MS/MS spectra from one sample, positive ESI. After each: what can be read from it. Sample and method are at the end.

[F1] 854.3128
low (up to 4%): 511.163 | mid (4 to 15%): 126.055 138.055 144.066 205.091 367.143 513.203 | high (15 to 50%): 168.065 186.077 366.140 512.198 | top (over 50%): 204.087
Peaks explained: 512.198 C20H34NO14+, 366.140 C14H24NO10+, 204.087 C8H14NO5+, 186.077 C8H12NO4+, 168.065 C8H10NO3+, 138.055 C7H8NO2+. Glycan LNFP I, CC(=O)NC1C(OC2C(O)C(CO)OC(OC3C(CO)OC(O)C(O)C3O)C2O)OC(CO)C(O)C1OC1OC(CO)C(O)C(O)C1OC1OC(C)C(O)C(O)C1O or a close isomer (C32H55NO25, [M+H]+). Likely class: Organooxygen compounds. Observed at 18 s.
Candidates for C32H55NO25 [M+H]+, with the chance of each: CC(=O)NC1C(OC2C(CO)OC(OC3C(CO)OC(O)C(O)C3O)C(O)C2O)OC(CO)C(OC2OC(CO)C(O)C(O)C2O)C1OC1OC(C)C(O)C(O)C1O (6%); Glycan LNFP III, CC(=O)NC1C(OC2C(O)C(CO)OC(OC3C(CO)OC(O)C(O)C3O)C2O)OC(CO)C(OC2OC(CO)C(O)C(O)C2O)C1OC1OC(C)C(O)C(O)C1O (5%); Glycan LNFP I, CC(=O)NC1C(OC2C(O)C(CO)OC(OC3C(CO)OC(O)C(O)C3O)C2O)OC(CO)C(O)C1OC1OC(CO)C(O)C(O)C1OC1OC(C)C(O)C(O)C1O (5%); Lacto-N-fucopentaose-2, CC(=O)NC1C(OC2C(O)C(CO)OC(OC(C(O)CO)C(O)C(O)C=O)C2O)OC(CO)C(OC2OC(C)C(O)C(O)C2O)C1OC1OC(CO)C(O)C(O)C1O (4%); CC(=O)NC1C(OC2C(O)C(CO)OC(OC3C(CO)OC(O)C(O)C3O)C2O)OC(CO)C(OC2OC(C)C(O)C(O)C2O)C1OC1OC(CO)C(O)C(O)C1O (4%); not listed (76%)

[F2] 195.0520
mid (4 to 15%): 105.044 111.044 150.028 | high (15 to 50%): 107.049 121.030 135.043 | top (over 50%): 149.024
Level 4: C7H6N4O3 | [M+H]+. Observed at 80 s.

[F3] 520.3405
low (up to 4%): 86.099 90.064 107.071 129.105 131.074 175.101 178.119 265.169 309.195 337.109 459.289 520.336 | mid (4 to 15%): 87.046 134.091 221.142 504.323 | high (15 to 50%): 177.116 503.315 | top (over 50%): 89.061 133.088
Composition C22H50NO12+; not identified further. Likely class: Organooxygen compounds. Observed at 191 s.

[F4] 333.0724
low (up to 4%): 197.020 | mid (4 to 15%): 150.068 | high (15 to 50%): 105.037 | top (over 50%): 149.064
No annotation. Observed at 236 s.

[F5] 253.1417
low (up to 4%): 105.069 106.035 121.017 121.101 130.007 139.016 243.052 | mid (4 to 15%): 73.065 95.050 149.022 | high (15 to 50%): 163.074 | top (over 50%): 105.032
Likely formula C14H20O4 ([M+H]+, ion C14H21O4+). Likely class: Benzene and substituted derivatives. Observed at 332 s.

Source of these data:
Mass spectrometer: maXis
Method: C18 RP-UPLC maXis Impact positive mode
Run type: blank
